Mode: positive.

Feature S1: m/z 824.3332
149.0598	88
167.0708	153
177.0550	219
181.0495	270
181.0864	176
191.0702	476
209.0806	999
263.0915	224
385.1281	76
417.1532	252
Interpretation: C39H54NO18+; most likely C39H50O18 as [M+NH4]+. No structure assigned. RT = 304 s.
Ranked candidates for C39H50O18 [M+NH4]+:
  COc1cc(C2OCC3C(c4cc(OC)c(OC(CO)C(O)c5cc(OC)c(OC6OC(CO)C(O)C(O)C6O)c(OC)c5)c(OC)c4)OCC23)cc(OC)c1O: 0.09
  COc1cc(C(O)C(CO)Oc2c(OC)cc(C3OCC4C(c5cc(OC)c(OC6OC(CO)C(O)C(O)C6O)c(OC)c5)OCC34)cc2OC)cc(OC)c1O: 0.07
  other: 0.84

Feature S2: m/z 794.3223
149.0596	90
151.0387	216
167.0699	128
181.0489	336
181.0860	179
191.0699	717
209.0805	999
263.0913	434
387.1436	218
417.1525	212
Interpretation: Composition C38H52NO17+; not identified further. RT = 302 s

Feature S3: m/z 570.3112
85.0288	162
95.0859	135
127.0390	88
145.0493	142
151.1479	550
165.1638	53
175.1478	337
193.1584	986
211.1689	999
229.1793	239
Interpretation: C25H48NO13+; most likely C25H44O13 as [M+NH4]+. No structure assigned. RT = 297 s

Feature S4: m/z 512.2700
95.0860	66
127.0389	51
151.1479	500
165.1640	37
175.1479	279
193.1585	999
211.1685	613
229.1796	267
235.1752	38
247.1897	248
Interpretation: C22H42NO12+; most likely C22H38O12 as [M+NH4]+. No structure assigned. RT = 320 s

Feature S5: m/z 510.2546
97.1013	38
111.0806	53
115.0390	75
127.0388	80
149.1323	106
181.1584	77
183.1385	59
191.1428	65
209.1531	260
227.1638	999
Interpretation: C22H40NO12+; most likely C22H36O12 as [M+NH4]+. No structure assigned. RT = 319 s

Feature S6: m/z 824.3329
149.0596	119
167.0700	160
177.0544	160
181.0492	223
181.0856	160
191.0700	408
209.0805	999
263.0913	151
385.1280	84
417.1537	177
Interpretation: C39H54NO18+; most likely C39H50O18 as [M+NH4]+. No structure assigned. Likely class: Lignan glycosides. RT = 299 s.
Ranked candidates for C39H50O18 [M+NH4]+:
  COc1cc(C2OCC3C(c4cc(OC)c(OC(CO)C(O)c5cc(OC)c(OC6OC(CO)C(O)C(O)C6O)c(OC)c5)c(OC)c4)OCC23)cc(OC)c1O: 0.09
  COc1cc(C(O)C(CO)Oc2c(OC)cc(C3OCC4C(c5cc(OC)c(OC6OC(CO)C(O)C(O)C6O)c(OC)c5)OCC34)cc2OC)cc(OC)c1O: 0.07
  other: 0.84

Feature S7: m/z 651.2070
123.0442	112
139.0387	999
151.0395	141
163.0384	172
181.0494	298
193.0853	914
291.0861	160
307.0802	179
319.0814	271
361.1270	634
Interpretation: Assigned ions: 319.0814 C16H15O7+, 291.0861 C15H15O6+, 193.0853 C11H13O3+, 181.0494 C9H9O4+, 163.0384 C9H7O3+, 139.0387 C7H7O3+. C34H35O13+; most likely C34H34O13 as [M+H]+. No structure assigned. Likely class: Flavonoids. RT = 318 s

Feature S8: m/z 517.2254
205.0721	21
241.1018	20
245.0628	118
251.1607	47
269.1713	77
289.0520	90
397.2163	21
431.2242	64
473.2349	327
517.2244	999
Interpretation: Fragment formulas: 473.2349 C21H38NaO10+, 431.2242 C19H36NaO9+, 245.0628 C8H14NaO7+, 241.1018 C19H13+. C22H38NaO12+; most likely C22H38O12 as [M+Na]+. No structure assigned. RT = 319 s

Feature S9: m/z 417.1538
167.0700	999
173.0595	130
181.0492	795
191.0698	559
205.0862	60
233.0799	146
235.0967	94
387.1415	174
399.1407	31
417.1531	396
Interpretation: Composition C22H25O8+; not identified further. RT = 299 s

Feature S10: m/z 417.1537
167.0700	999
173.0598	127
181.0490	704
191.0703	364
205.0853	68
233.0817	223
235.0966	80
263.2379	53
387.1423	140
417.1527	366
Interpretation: Composition C22H25O8+; not identified further. RT = 301 s

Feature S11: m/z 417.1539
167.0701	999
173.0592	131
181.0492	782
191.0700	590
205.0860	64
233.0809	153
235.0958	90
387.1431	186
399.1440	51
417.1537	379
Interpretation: Assigned ions: 191.0700 C11H11O3+, 181.0492 C9H9O4+, 167.0701 C9H11O3+. Composition C22H25O8+; not identified further. Likely class: Furanoid lignans. RT = 299 s

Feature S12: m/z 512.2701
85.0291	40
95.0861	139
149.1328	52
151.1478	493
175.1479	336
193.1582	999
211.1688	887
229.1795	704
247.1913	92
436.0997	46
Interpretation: Fragment formulas: 229.1795 C13H25O3+, 211.1688 C13H23O2+, 193.1582 C13H21O+, 175.1479 C13H19+, 151.1478 C11H19+, 95.0861 C7H11+. C22H42NO12+; most likely C22H38O12 as [M+NH4]+. No structure assigned. RT = 305 s

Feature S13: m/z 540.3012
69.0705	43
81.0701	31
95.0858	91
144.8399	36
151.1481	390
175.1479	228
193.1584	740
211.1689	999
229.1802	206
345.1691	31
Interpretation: Assigned ions: 229.1802 C13H25O3+, 211.1689 C13H23O2+, 193.1584 C13H21O+, 175.1479 C13H19+, 151.1481 C11H19+, 95.0858 C7H11+. C24H46NO12+; most likely C24H42O12 as [M+NH4]+. No structure assigned. RT = 311 s

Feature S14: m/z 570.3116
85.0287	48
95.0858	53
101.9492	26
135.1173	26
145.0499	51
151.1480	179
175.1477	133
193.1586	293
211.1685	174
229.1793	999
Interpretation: C25H48NO13+; most likely C25H44O13 as [M+NH4]+. No structure assigned. RT = 303 s

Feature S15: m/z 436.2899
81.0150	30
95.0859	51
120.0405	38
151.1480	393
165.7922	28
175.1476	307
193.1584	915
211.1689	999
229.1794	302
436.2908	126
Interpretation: Ion formula probably C21H42NO8+. This ion alone may not settle the call. RT = 325 s

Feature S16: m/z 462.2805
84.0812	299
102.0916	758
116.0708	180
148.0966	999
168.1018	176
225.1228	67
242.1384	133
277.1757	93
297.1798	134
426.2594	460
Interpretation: Composition C21H40N3O8+; not identified further. This ion alone may not settle the call. RT = 310 s

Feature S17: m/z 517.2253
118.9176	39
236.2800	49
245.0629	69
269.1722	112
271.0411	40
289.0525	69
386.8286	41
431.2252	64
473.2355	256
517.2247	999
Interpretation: C22H38NaO12+; most likely C22H38O12 as [M+Na]+. No structure assigned. RT = 310 s

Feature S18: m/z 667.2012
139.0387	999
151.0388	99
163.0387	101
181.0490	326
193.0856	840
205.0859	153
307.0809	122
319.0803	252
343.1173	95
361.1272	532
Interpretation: C34H35O14+; most likely C34H34O14 as [M+H]+. No structure assigned. RT = 298 s

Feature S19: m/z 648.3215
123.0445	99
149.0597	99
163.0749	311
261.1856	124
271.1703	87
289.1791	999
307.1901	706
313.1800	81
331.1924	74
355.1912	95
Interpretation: C30H50NO14+; most likely C30H46O14 as [M+NH4]+. No structure assigned. RT = 325 s

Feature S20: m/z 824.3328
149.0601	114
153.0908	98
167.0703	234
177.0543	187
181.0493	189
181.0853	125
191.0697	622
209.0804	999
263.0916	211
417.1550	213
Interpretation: Assigned ions: 417.1550 C22H25O8+, 209.0804 C11H13O4+, 191.0697 C11H11O3+, 167.0703 C9H11O3+. C39H54NO18+; most likely C39H50O18 as [M+NH4]+. No structure assigned. Likely class: Lignan glycosides. RT = 298 s.
Ranked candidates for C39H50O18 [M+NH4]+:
  COc1cc(C2OCC3C(c4cc(OC)c(OC(CO)C(O)c5cc(OC)c(OC6OC(CO)C(O)C(O)C6O)c(OC)c5)c(OC)c4)OCC23)cc(OC)c1O: 0.09
  COc1cc(C(O)C(CO)Oc2c(OC)cc(C3OCC4C(c5cc(OC)c(OC6OC(CO)C(O)C(O)C6O)c(OC)c5)OCC34)cc2OC)cc(OC)c1O: 0.07
  other: 0.84

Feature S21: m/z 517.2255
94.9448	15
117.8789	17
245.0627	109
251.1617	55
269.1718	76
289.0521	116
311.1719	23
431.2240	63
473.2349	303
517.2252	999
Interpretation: C22H38NaO12+; most likely C22H38O12 as [M+Na]+. No structure assigned. RT = 320 s

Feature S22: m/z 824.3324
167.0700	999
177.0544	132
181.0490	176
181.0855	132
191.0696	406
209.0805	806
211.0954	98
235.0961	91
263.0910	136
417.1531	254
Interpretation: C39H54NO18+; most likely C39H50O18 as [M+NH4]+. No structure assigned. RT = 301 s.
Ranked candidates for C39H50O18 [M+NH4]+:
  COc1cc(C2OCC3C(c4cc(OC)c(OC(CO)C(O)c5cc(OC)c(OC6OC(CO)C(O)C(O)C6O)c(OC)c5)c(OC)c4)OCC23)cc(OC)c1O: 0.09
  COc1cc(C(O)C(CO)Oc2c(OC)cc(C3OCC4C(c5cc(OC)c(OC6OC(CO)C(O)C(O)C6O)c(OC)c5)OCC34)cc2OC)cc(OC)c1O: 0.07
  other: 0.84

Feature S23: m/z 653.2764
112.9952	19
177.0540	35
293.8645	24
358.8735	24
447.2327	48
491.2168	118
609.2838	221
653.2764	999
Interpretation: No confident match or formula. RT = 324 s

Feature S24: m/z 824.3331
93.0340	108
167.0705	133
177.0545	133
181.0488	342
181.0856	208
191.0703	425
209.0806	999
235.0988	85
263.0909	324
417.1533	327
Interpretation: C39H54NO18+; most likely C39H50O18 as [M+NH4]+. No structure assigned. RT = 305 s.
Ranked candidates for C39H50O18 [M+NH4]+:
  COc1cc(C2OCC3C(c4cc(OC)c(OC(CO)C(O)c5cc(OC)c(OC6OC(CO)C(O)C(O)C6O)c(OC)c5)c(OC)c4)OCC23)cc(OC)c1O: 0.09
  COc1cc(C(O)C(CO)Oc2c(OC)cc(C3OCC4C(c5cc(OC)c(OC6OC(CO)C(O)C(O)C6O)c(OC)c5)OCC34)cc2OC)cc(OC)c1O: 0.07
  other: 0.84

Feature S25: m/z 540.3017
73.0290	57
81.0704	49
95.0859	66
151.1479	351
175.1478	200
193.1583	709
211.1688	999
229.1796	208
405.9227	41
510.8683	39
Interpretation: C24H46NO12+; most likely C24H42O12 as [M+NH4]+. No structure assigned. RT = 308 s

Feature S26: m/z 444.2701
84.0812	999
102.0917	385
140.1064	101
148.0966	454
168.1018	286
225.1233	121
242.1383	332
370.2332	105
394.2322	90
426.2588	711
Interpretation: Assigned ions: 426.2588 C21H36N3O6+, 84.0812 C5H10N+. C21H38N3O7+; most likely C21H37N3O7 as [M+H]+. No structure assigned. RT = 311 s

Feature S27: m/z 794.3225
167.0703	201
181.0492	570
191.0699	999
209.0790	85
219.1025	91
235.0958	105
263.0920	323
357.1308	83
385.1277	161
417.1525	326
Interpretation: Peaks explained: 263.0920 C14H15O5+, 191.0699 C11H11O3+, 181.0492 C9H9O4+, 167.0703 C9H11O3+. Composition C38H52NO17+; not identified further. RT = 296 s

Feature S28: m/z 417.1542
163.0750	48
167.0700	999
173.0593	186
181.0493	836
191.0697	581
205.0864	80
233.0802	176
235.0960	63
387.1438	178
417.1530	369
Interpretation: Peaks explained: 387.1438 C21H23O7+, 233.0802 C13H13O4+, 191.0697 C11H11O3+, 181.0493 C9H9O4+, 173.0593 C11H9O2+, 167.0700 C9H11O3+. Composition C22H25O8+; not identified further. Likely class: Furanoid lignans. RT = 296 s

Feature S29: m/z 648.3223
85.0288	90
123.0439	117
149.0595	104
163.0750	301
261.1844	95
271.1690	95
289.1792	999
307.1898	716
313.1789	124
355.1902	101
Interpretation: Main product ions: 307.1898 C18H27O4+, 289.1792 C18H25O3+, 163.0750 C10H11O2+. C30H50NO14+; most likely C30H46O14 as [M+NH4]+. No structure assigned. RT = 323 s

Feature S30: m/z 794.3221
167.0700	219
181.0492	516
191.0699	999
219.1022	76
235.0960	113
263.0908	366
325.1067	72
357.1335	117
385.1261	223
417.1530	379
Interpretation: C38H52NO17+; most likely C38H48O17 as [M+NH4]+. No structure assigned. Likely class: Lignan glycosides. RT = 299 s

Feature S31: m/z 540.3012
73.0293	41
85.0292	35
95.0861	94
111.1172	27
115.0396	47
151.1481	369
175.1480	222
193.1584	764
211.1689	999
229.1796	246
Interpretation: C24H46NO12+; most likely C24H42O12 as [M+NH4]+. No structure assigned. RT = 309 s

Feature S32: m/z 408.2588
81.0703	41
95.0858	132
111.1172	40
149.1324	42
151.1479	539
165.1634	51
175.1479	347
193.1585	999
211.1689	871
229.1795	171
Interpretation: Fragment formulas: 211.1689 C13H23O2+, 193.1585 C13H21O+, 151.1479 C11H19+. Level 3: related to the [M+NH4]+ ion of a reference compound, CC(=O)CCC1=C(C)C(OC2OC(CO)C(O)C(O)C2O)C(O)CC1(C)C, with +H2 (+2.0157 Da). Ion C19H38NO8+, neutral C19H34O8. Treat the relationship as a lead only. RT = 324 s

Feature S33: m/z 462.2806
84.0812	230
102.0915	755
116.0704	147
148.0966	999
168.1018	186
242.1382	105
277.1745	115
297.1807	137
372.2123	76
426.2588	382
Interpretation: Composition C21H40N3O8+; not identified further. This ion alone may not settle the call. RT = 312 s

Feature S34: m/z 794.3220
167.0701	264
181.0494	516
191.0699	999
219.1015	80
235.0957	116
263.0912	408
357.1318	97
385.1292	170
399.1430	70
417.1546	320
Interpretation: C38H52NO17+; most likely C38H48O17 as [M+NH4]+. No structure assigned. RT = 298 s

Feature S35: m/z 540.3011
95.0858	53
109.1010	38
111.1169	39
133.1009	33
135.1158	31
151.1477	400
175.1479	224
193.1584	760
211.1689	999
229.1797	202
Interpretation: C24H46NO12+; most likely C24H42O12 as [M+NH4]+. No structure assigned. RT = 312 s

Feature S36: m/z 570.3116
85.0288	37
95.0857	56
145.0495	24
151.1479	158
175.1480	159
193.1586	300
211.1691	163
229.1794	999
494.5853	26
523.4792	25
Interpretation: Peaks explained: 229.1794 C13H25O3+, 193.1586 C13H21O+. C25H48NO13+; most likely C25H44O13 as [M+NH4]+. No structure assigned. RT = 304 s

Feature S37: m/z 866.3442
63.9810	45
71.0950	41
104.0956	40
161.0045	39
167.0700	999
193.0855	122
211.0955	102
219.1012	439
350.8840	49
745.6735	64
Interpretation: Not annotated. RT = 317 s

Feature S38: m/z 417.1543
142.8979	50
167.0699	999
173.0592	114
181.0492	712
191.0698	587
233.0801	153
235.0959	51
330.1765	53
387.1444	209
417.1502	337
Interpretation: Main product ions: 387.1444 C21H23O7+, 191.0698 C11H11O3+, 181.0492 C9H9O4+, 167.0699 C9H11O3+. Composition C22H25O8+; not identified further. RT = 295 s

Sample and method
Organism or sample type: Ardisia crenata
Mass spectrometer: Orbitrap Fusion
Material: stem
Setting: botanical garden, adult live plants
Title: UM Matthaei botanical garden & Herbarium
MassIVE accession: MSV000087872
